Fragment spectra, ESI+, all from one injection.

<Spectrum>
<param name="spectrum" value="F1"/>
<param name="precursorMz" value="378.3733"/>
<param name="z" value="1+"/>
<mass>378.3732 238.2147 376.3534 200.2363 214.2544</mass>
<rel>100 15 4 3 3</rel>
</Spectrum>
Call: The ion is C25H48NO+. RT = 638 s.
Peak formulas, by exact mass: 200.2363 C13H30N+ | 238.2147 C15H28NO+ | 378.3732 C25H48NO+ (precursor)

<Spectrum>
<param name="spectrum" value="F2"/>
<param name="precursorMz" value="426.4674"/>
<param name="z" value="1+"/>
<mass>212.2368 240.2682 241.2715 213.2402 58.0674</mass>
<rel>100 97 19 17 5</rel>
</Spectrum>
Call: The ion is C28H60NO+. RT = 644 s.
Peak formulas, by exact mass: 212.2368 C14H30N+ | 240.2682 C16H34N+

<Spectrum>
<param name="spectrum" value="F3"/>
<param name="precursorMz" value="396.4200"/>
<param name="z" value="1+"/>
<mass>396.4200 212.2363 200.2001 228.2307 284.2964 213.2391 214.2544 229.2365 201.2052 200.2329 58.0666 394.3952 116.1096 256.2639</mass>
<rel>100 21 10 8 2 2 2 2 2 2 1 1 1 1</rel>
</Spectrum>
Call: C26H54NO+; most likely C26H53NO as [M+H]+. No structure assigned. RT = 647 s.
Structure candidates for C26H53NO [M+H]+, most likely first: N-tetradecyldodecanamide, CCCCCCCCCCCCCCNC(=O)CCCCCCCCCCC: 0.46 | N-dodecyltetradecanamide, CCCCCCCCCCCCCC(=O)NCCCCCCCCCCCC: 0.35 | not listed: 0.19
Peak formulas, by exact mass: 200.2001 C12H26NO+ | 212.2363 C14H30N+ | 228.2307 C14H30NO+ | 396.4200 C26H54NO+ (precursor)

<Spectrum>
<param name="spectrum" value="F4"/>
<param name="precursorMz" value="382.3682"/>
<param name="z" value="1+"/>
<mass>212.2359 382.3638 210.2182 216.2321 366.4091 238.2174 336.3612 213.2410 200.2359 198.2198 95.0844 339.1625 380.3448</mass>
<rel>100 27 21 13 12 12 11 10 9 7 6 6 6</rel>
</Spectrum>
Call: The ion is C24H48NO2+. RT = 614 s.
Peak formulas, by exact mass: 95.0844 C7H11+ | 198.2198 C13H28N+ | 200.2359 C13H30N+ | 212.2359 C14H30N+ | 216.2321 C13H30NO+ | 336.3612 C23H46N+ | 382.3638 C24H48NO2+ (precursor)

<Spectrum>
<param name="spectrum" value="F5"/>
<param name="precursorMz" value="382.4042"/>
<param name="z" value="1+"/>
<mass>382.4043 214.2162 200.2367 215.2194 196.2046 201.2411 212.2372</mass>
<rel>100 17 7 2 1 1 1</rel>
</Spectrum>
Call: C25H52NO+; most likely C25H51NO as [M+H]+. No structure assigned. Class: Fatty Acyls. RT = 658 s.
Structure candidates for C25H51NO [M+H]+, most likely first: N-dodecyl-N-methyldodecanamide, CCCCCCCCCCCCN(C)C(=O)CCCCCCCCCCC: 0.48 | N-dodecyltridecanamide, CCCCCCCCCCCCNC(=O)CCCCCCCCCCCC: 0.09 | N-dodecyl-11-methyldodecanamide, CCCCCCCCCCCCNC(=O)CCCCCCCCCC(C)C: 0.04 | not listed: 0.39
Peak formulas, by exact mass: 196.2046 C13H26N+ | 200.2367 C13H30N+ | 212.2372 C14H30N+ | 214.2162 C13H28NO+ | 382.4043 C25H52NO+ (precursor)

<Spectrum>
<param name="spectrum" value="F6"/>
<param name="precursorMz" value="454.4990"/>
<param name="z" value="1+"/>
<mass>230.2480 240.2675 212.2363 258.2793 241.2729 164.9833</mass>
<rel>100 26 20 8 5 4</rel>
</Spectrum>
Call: The ion is C30H64NO+. RT = 793 s.
Peak formulas, by exact mass: 212.2363 C14H30N+ | 230.2480 C14H32NO+ | 240.2675 C16H34N+ | 258.2793 C16H36NO+

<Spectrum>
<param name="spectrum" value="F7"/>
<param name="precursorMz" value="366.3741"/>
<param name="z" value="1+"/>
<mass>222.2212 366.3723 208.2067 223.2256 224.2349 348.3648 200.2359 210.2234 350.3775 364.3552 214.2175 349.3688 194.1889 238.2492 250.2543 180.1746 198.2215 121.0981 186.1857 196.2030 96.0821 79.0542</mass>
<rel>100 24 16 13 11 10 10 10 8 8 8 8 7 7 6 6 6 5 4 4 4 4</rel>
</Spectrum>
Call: The ion is C24H48NO+. RT = 667 s.
Peak formulas, by exact mass: 79.0542 C6H7+ | 180.1746 C12H22N+ | 194.1889 C13H24N+ | 198.2215 C13H28N+ | 200.2359 C13H30N+ | 222.2212 C15H28N+ | 224.2349 C15H30N+ | 366.3723 C24H48NO+ (precursor)

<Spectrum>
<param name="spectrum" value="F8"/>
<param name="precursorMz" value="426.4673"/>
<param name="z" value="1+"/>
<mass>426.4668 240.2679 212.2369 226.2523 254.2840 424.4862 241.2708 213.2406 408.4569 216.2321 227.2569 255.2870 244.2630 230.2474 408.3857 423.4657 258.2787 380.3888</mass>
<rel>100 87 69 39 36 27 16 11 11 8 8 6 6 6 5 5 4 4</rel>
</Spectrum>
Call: The ion is C28H60NO+. RT = 607 s.
Peak formulas, by exact mass: 212.2369 C14H30N+ | 216.2321 C13H30NO+ | 226.2523 C15H32N+ | 230.2474 C14H32NO+ | 240.2679 C16H34N+ | 244.2630 C15H34NO+ | 254.2840 C17H36N+ | 258.2787 C16H36NO+ | 426.4668 C28H60NO+ (precursor)

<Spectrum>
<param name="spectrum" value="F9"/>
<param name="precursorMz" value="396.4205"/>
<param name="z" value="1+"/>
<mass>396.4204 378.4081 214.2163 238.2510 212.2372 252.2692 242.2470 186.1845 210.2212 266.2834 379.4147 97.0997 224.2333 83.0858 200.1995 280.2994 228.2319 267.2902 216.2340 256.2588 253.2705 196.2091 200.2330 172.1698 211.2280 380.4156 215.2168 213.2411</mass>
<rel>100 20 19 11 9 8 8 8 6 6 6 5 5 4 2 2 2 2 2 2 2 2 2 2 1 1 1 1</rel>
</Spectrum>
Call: C26H54NO+; most likely C26H53NO as [M+H]+. No structure assigned. RT = 714 s.
Peak formulas, by exact mass: 83.0858 C6H11+ | 186.1845 C11H24NO+ | 200.1995 C12H26NO+ | 210.2212 C14H28N+ | 212.2372 C14H30N+ | 214.2163 C13H28NO+ | 228.2319 C14H30NO+ | 238.2510 C16H32N+ | 242.2470 C15H32NO+ | 266.2834 C18H36N+ | 280.2994 C19H38N+ | 378.4081 C26H52N+ | 396.4204 C26H54NO+ (precursor)

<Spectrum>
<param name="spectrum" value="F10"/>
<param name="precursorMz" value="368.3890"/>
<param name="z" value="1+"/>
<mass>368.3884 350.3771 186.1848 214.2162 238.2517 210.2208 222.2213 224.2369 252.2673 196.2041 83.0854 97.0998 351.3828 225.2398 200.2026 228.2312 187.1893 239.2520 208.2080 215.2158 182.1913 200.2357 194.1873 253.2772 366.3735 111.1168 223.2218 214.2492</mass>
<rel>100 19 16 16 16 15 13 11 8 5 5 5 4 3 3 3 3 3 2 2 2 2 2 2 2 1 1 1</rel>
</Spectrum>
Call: C24H50NO+; most likely C24H49NO as [M+H]+. No structure assigned. RT = 668 s.
Peak formulas, by exact mass: 83.0854 C6H11+ | 97.0998 C7H13+ | 111.1168 C8H15+ | 186.1848 C11H24NO+ | 196.2041 C13H26N+ | 200.2357 C13H30N+ | 210.2208 C14H28N+ | 214.2162 C13H28NO+ | 224.2369 C15H30N+ | 228.2312 C14H30NO+ | 238.2517 C16H32N+ | 252.2673 C17H34N+ | 350.3771 C24H48N+ | 368.3884 C24H50NO+ (precursor)

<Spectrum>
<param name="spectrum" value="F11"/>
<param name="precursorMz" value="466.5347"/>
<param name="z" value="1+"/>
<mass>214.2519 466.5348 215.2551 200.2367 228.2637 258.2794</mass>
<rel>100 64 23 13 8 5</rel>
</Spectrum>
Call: The ion is C32H68N+. Class: Organonitrogen compounds. RT = 647 s.
Structure candidates for C32H68N [M]+, most likely first: dodecyl-dimethyl-octadecylazanium, CCCCCCCCCCCCCCCCCC[N+](C)(C)CCCCCCCCCCCC: 0.13 | not listed: 0.87
Peak formulas, by exact mass: 200.2367 C13H30N+ | 214.2519 C14H32N+ | 466.5348 C32H68N+ (precursor)

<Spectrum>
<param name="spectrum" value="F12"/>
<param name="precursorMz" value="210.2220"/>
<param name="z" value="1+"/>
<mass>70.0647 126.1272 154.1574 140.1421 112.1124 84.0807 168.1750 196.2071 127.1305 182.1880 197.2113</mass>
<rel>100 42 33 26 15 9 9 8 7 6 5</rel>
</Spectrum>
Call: The ion is C14H28N+. RT = 761 s.
Peak formulas, by exact mass: 70.0647 C4H8N+ | 84.0807 C5H10N+ | 112.1124 C7H14N+ | 126.1272 C8H16N+ | 140.1421 C9H18N+ | 154.1574 C10H20N+

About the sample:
Source given for the study: food metagenome
Mass spectrometer: maXis
Extract: ethanol
Method: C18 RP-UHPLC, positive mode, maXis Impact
Study: GFOP - Food - Plate8 normalLQ
